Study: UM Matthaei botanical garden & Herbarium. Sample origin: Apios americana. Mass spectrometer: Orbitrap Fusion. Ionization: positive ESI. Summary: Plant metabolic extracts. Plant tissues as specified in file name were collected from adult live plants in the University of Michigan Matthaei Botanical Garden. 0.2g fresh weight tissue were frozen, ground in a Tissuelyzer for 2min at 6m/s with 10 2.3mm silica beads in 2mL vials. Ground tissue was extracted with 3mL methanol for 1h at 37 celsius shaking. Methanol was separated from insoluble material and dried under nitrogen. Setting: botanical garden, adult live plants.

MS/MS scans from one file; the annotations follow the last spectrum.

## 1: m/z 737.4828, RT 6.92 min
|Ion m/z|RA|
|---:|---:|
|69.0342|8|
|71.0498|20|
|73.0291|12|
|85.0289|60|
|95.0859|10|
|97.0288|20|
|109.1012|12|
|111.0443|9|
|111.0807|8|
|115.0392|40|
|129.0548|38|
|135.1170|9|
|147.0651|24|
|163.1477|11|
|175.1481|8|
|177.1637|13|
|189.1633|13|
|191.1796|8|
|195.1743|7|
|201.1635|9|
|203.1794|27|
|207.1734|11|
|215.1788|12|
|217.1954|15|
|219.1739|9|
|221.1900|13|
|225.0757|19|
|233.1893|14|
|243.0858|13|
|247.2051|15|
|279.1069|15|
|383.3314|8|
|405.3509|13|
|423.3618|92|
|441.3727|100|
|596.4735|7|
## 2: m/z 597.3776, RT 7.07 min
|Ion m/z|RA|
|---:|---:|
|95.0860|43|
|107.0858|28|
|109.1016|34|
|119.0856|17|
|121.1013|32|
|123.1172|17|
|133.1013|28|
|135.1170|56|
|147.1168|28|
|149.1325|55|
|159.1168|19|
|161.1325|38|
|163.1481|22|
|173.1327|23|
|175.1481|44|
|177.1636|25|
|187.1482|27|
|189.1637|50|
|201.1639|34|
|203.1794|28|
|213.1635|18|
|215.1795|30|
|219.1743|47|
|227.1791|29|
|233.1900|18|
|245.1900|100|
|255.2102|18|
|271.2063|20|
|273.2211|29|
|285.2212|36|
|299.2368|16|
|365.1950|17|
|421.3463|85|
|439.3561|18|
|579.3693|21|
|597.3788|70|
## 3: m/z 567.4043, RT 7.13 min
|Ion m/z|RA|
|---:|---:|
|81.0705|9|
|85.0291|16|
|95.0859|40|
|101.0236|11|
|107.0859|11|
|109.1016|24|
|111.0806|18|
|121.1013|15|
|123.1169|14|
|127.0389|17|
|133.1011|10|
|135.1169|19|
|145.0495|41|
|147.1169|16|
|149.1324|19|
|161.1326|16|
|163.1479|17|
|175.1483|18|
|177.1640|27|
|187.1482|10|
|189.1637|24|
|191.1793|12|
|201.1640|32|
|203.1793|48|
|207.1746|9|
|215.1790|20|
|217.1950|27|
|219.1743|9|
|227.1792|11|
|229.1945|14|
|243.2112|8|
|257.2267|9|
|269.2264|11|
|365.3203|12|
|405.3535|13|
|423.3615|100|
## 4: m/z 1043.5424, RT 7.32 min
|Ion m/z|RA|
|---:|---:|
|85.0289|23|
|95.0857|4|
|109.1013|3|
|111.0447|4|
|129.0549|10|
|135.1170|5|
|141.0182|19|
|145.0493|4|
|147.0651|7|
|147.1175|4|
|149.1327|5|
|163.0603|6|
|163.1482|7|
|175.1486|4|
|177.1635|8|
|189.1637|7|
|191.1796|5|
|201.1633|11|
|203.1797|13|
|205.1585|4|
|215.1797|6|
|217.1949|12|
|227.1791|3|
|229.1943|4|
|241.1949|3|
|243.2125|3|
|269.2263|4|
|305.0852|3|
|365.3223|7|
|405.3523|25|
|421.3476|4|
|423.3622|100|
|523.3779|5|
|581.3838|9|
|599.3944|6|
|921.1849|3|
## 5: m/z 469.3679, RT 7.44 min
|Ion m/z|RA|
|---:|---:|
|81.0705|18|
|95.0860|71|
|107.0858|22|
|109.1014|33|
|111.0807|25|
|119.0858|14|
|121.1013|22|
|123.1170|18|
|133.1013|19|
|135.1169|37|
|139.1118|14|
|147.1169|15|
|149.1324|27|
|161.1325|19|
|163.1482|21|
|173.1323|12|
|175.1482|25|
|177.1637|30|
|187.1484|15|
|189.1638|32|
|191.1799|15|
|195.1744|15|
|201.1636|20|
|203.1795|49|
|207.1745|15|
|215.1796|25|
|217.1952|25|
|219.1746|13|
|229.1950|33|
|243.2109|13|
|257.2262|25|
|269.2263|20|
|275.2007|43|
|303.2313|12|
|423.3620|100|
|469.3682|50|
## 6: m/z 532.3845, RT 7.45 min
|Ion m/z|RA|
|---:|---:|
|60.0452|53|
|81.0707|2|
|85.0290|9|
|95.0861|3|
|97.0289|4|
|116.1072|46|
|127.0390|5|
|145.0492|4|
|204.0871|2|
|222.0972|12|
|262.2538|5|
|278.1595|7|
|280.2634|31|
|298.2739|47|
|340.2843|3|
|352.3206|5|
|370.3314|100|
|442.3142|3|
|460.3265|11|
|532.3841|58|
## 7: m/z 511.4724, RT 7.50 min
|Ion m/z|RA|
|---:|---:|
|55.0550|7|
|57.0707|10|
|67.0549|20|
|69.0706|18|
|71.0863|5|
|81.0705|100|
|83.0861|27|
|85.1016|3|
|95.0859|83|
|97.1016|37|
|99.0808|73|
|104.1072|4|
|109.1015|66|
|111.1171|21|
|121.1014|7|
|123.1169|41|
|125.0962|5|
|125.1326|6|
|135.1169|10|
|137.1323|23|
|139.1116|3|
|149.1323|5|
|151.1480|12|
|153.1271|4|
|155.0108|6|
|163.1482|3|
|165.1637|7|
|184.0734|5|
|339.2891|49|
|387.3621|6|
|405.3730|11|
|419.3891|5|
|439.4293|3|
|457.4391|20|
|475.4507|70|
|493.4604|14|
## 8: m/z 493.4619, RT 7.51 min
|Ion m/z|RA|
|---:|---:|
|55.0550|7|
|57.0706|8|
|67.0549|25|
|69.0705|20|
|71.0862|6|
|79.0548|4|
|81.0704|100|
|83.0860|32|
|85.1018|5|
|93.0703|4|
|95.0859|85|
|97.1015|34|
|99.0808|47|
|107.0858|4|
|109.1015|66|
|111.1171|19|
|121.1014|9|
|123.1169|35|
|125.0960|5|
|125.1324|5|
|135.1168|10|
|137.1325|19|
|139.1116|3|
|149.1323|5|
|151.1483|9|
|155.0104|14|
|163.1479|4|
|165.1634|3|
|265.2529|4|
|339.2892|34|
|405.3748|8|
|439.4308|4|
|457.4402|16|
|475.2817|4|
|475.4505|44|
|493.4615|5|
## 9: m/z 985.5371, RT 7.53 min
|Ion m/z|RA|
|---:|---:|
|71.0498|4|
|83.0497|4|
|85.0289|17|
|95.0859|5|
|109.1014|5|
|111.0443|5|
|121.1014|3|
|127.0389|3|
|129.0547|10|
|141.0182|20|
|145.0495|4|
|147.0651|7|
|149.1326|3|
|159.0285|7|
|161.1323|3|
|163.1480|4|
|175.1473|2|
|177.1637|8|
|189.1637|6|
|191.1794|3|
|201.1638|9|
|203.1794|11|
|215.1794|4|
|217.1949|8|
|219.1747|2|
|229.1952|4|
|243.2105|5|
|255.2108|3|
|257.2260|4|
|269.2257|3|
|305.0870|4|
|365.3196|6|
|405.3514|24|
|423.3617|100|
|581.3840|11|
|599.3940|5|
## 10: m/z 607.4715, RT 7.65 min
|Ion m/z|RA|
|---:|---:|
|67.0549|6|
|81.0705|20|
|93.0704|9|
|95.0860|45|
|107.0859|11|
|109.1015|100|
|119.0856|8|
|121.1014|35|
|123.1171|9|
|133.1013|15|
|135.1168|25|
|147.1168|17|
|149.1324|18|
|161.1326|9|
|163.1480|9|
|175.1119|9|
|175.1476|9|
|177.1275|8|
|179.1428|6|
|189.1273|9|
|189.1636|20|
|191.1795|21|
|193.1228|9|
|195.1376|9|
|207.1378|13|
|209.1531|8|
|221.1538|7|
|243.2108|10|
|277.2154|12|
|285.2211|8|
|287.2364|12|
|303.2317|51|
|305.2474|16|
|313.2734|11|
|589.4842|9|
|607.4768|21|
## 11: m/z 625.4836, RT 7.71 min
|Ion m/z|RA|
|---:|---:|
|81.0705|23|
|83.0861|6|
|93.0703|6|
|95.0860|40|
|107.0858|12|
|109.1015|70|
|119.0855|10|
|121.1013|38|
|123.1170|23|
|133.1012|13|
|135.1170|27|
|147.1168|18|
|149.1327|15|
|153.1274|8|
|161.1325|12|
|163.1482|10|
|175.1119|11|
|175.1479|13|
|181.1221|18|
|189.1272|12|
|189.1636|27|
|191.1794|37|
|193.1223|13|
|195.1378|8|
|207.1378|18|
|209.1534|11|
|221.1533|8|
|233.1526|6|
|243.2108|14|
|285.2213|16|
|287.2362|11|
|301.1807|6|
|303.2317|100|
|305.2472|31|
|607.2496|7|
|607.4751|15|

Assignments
1 (737.4828): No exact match. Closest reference: alpha-Hederin, CC1OC(OC2C(OC3CCC4(C)C(CCC5(C)C4CC=C4C6CC(C)(C)CCC6(C(=O)O)CCC45C)C3(C)CO)OCC(O)C2O)C(O)C(O)C1O ([M+H]+ 751.4627), shifted by -13.9793 (+H2 -O). 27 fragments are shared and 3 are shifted. Ion C41H69O11+, neutral C41H68O11. The formula is firmer than the structure.
Annotated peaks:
  71.0498 C4H7O+
  85.0289 C4H5O2+
  95.0859 C7H11+
  97.0288 C5H5O2+
  109.1012 C8H13+
  111.0443 C6H7O2+
  111.0807 C7H11O+
  115.0392 C5H7O3+
  129.0548 C6H9O3+
  135.1170 C10H15+
  147.0651 C6H11O4+
  163.1477 C12H19+
  175.1481 C13H19+
  177.1637 C13H21+
  189.1633 C14H21+
  191.1796 C14H23+
  201.1635 C15H21+
  203.1794 C15H23+
  215.1788 C16H23+
  225.0757 C11H13O5+
  233.1893 C16H25O+
  243.0858 C11H15O6+
  279.1069 C11H19O8+
  423.3618 C30H47O+
  441.3727 C30H49O2+
2 (597.3776): The ion is C36H53O7+. Confidence 0.99.
Annotated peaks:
  95.0860 C7H11+
  107.0858 C8H11+
  109.1016 C8H13+
  119.0856 C9H11+
  121.1013 C9H13+
  123.1172 C9H15+
  133.1013 C10H13+
  135.1170 C10H15+
  147.1168 C11H15+
  149.1325 C11H17+
  159.1168 C12H15+
  161.1325 C12H17+
  163.1481 C12H19+
  173.1327 C13H17+
  175.1481 C13H19+
  177.1636 C13H21+
  187.1482 C14H19+
  189.1637 C14H21+
  201.1639 C15H21+
  203.1794 C15H23+
  213.1635 C16H21+
  215.1795 C16H23+
  219.1743 C15H23O+
  227.1791 C17H23+
  233.1900 C16H25O+
  245.1900 C17H25O+
  255.2102 C19H27+
  271.2063 C19H27O+
  273.2211 C19H29O+
  285.2212 C20H29O+
  299.2368 C21H31O+
  365.1950 C20H29O6+
  421.3463 C30H45O+
  439.3561 C30H47O2+
  579.3693 C36H51O6+ (loss of H2O)
  597.3788 C36H53O7+ (precursor)
3 (567.4043): The ion is C36H55O5+. Confidence 0.97.
Annotated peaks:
  81.0705 C6H9+
  85.0291 C4H5O2+
  95.0859 C7H11+
  101.0236 C4H5O3+
  107.0859 C8H11+
  109.1016 C8H13+
  111.0806 C7H11O+
  121.1013 C9H13+
  123.1169 C9H15+
  127.0389 C6H7O3+
  133.1011 C10H13+
  135.1169 C10H15+
  145.0495 C6H9O4+
  147.1169 C11H15+
  149.1324 C11H17+
  161.1326 C12H17+
  163.1479 C12H19+
  175.1483 C13H19+
  177.1640 C13H21+
  187.1482 C14H19+
  189.1637 C14H21+
  191.1793 C14H23+
  201.1640 C15H21+
  203.1793 C15H23+
  207.1746 C14H23O+
  215.1790 C16H23+
  217.1950 C16H25+
  219.1743 C15H23O+
  227.1792 C17H23+
  229.1945 C17H25+
  243.2112 C18H27+
  257.2267 C19H29+
  269.2264 C20H29+
  365.3203 C27H41+
  405.3535 C30H45+
  423.3615 C30H47O+
4 (1043.5424): The ion is C52H83O21+.
Annotated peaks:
  85.0289 C4H5O2+
  95.0857 C7H11+
  129.0549 C6H9O3+
  135.1170 C10H15+
  141.0182 C6H5O4+
  147.0651 C6H11O4+
  149.1327 C11H17+
  163.0603 C6H11O5+
  163.1482 C12H19+
  177.1635 C13H21+
  189.1637 C14H21+
  191.1796 C14H23+
  201.1633 C15H21+
  203.1797 C15H23+
  205.1585 C14H21O+
  215.1797 C16H23+
  217.1949 C16H25+
  229.1943 C17H25+
  269.2263 C20H29+
  365.3223 C27H41+
  405.3523 C30H45+
  421.3476 C30H45O+
  423.3622 C30H47O+
  581.3838 C36H53O6+
  599.3944 C36H55O7+
5 (469.3679): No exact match. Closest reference: Soyaspongenol C, CC1(C)C=CC2(C)CCC3(C)C(=CCC4C5(C)CCC(O)C(C)(CO)C5CCC43C)C2C1 ([M+H]+ 441.3727), shifted by +27.9949 (+CO). 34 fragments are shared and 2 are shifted. Ion C31H49O3+, neutral C31H48O3. Treat the relationship as a lead only.
Annotated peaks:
  81.0705 C6H9+
  95.0860 C7H11+
  107.0858 C8H11+
  109.1014 C8H13+
  111.0807 C7H11O+
  119.0858 C9H11+
  121.1013 C9H13+
  123.1170 C9H15+
  133.1013 C10H13+
  135.1169 C10H15+
  147.1169 C11H15+
  149.1324 C11H17+
  161.1325 C12H17+
  163.1482 C12H19+
  173.1323 C13H17+
  175.1482 C13H19+
  177.1637 C13H21+
  187.1484 C14H19+
  189.1638 C14H21+
  191.1799 C14H23+
  201.1636 C15H21+
  203.1795 C15H23+
  215.1796 C16H23+
  217.1952 C16H25+
  219.1746 C15H23O+
  229.1950 C17H25+
  257.2262 C19H29+
  269.2263 C20H29+
  275.2007 C18H27O2+
  423.3620 C30H47O+ (loss of CH2O2)
  469.3682 C31H49O3+ (precursor)
6 (532.3845): Ion formula probably C28H54NO8+. Confidence 0.81.
Annotated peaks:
  60.0452 C2H6NO+
  85.0290 C4H5O2+
  97.0289 C5H5O2+
  116.1072 C6H14NO+
  127.0390 C6H7O3+
  145.0492 C6H9O4+
  222.0972 C8H16NO6+
  262.2538 C18H32N+
  278.1595 C12H24NO6+
  280.2634 C18H34NO+
  298.2739 C18H36NO2+
  352.3206 C22H42NO2+
  370.3314 C22H44NO3+
  460.3265 C24H46NO7+ (loss of C4H8O)
  532.3841 C28H54NO8+ (precursor)
7 (511.4724): The ion is C32H63O4+.
Annotated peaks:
  55.0550 C4H7+
  57.0707 C4H9+
  67.0549 C5H7+
  69.0706 C5H9+
  71.0863 C5H11+
  81.0705 C6H9+
  83.0861 C6H11+
  95.0859 C7H11+
  97.1016 C7H13+
  99.0808 C6H11O+
  109.1015 C8H13+
  111.1171 C8H15+
  121.1014 C9H13+
  123.1169 C9H15+
  125.0962 C8H13O+
  125.1326 C9H17+
  135.1169 C10H15+
  137.1323 C10H17+
  149.1323 C11H17+
  151.1480 C11H19+
  165.1637 C12H21+
  339.2891 C21H39O3+
  457.4391 C32H57O+ (loss of 3 H2O)
  475.4507 C32H59O2+ (loss of 2 H2O)
  493.4604 C32H61O3+ (loss of H2O)
8 (493.4619): Ion formula probably C32H61O3+. Confidence 0.53.
Annotated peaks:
  55.0550 C4H7+
  57.0706 C4H9+
  67.0549 C5H7+
  69.0705 C5H9+
  71.0862 C5H11+
  79.0548 C6H7+
  81.0704 C6H9+
  83.0860 C6H11+
  85.1018 C6H13+
  95.0859 C7H11+
  97.1015 C7H13+
  99.0808 C6H11O+
  107.0858 C8H11+
  109.1015 C8H13+
  111.1171 C8H15+
  121.1014 C9H13+
  123.1169 C9H15+
  125.0960 C8H13O+
  125.1324 C9H17+
  135.1168 C10H15+
  137.1325 C10H17+
  149.1323 C11H17+
  151.1483 C11H19+
  163.1479 C12H19+
  339.2892 C21H39O3+
  405.3748 C27H49O2+ (loss of C5H12O)
  457.4402 C32H57O+ (loss of 2 H2O)
  475.4505 C32H59O2+ (loss of H2O)
  493.4615 C32H61O3+ (precursor)
9 (985.5371): Likely formula C50H80O19 ([M+H]+, ion C50H81O19+).
Annotated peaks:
  71.0498 C4H7O+
  85.0289 C4H5O2+
  95.0859 C7H11+
  109.1014 C8H13+
  111.0443 C6H7O2+
  129.0547 C6H9O3+
  141.0182 C6H5O4+
  145.0495 C6H9O4+
  147.0651 C6H11O4+
  159.0285 C6H7O5+
  177.1637 C13H21+
  189.1637 C14H21+
  201.1638 C15H21+
  203.1794 C15H23+
  215.1794 C16H23+
  217.1949 C16H25+
  243.2105 C18H27+
  365.3196 C27H41+
  405.3514 C30H45+
  423.3617 C30H47O+
  581.3840 C36H53O6+
  599.3940 C36H55O7+
10 (607.4715): The ion is C40H63O4+. Confidence 0.97.
Annotated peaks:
  67.0549 C5H7+
  81.0705 C6H9+
  93.0704 C7H9+
  95.0860 C7H11+
  107.0859 C8H11+
  109.1015 C8H13+
  119.0856 C9H11+
  121.1014 C9H13+
  123.1171 C9H15+
  133.1013 C10H13+
  135.1168 C10H15+
  147.1168 C11H15+
  149.1324 C11H17+
  161.1326 C12H17+
  163.1480 C12H19+
  175.1119 C12H15O+
  175.1476 C13H19+
  177.1275 C12H17O+
  179.1428 C12H19O+
  189.1273 C13H17O+
  189.1636 C14H21+
  191.1795 C14H23+
  193.1228 C12H17O2+
  195.1376 C12H19O2+
  207.1378 C13H19O2+
  209.1531 C13H21O2+
  221.1538 C14H21O2+
  243.2108 C18H27+
  277.2154 C18H29O2+
  285.2211 C20H29O+
  287.2364 C20H31O+
  303.2317 C20H31O2+
  305.2474 C20H33O2+
  313.2734 C19H37O3+
  607.4768 C40H63O4+ (precursor)
11 (625.4836): Likely formula C40H64O5 ([M+H]+, ion C40H65O5+).
Annotated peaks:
  81.0705 C6H9+
  83.0861 C6H11+
  93.0703 C7H9+
  95.0860 C7H11+
  107.0858 C8H11+
  109.1015 C8H13+
  119.0855 C9H11+
  121.1013 C9H13+
  123.1170 C9H15+
  133.1012 C10H13+
  135.1170 C10H15+
  147.1168 C11H15+
  149.1327 C11H17+
  153.1274 C10H17O+
  161.1325 C12H17+
  163.1482 C12H19+
  175.1119 C12H15O+
  175.1479 C13H19+
  181.1221 C11H17O2+
  189.1272 C13H17O+
  189.1636 C14H21+
  191.1794 C14H23+
  193.1223 C12H17O2+
  195.1378 C12H19O2+
  207.1378 C13H19O2+
  209.1534 C13H21O2+
  221.1533 C14H21O2+
  243.2108 C18H27+
  285.2213 C20H29O+
  287.2362 C20H31O+
  301.1807 C19H25O3+
  303.2317 C20H31O2+
  305.2472 C20H33O2+
  607.4751 C40H63O4+ (loss of H2O)
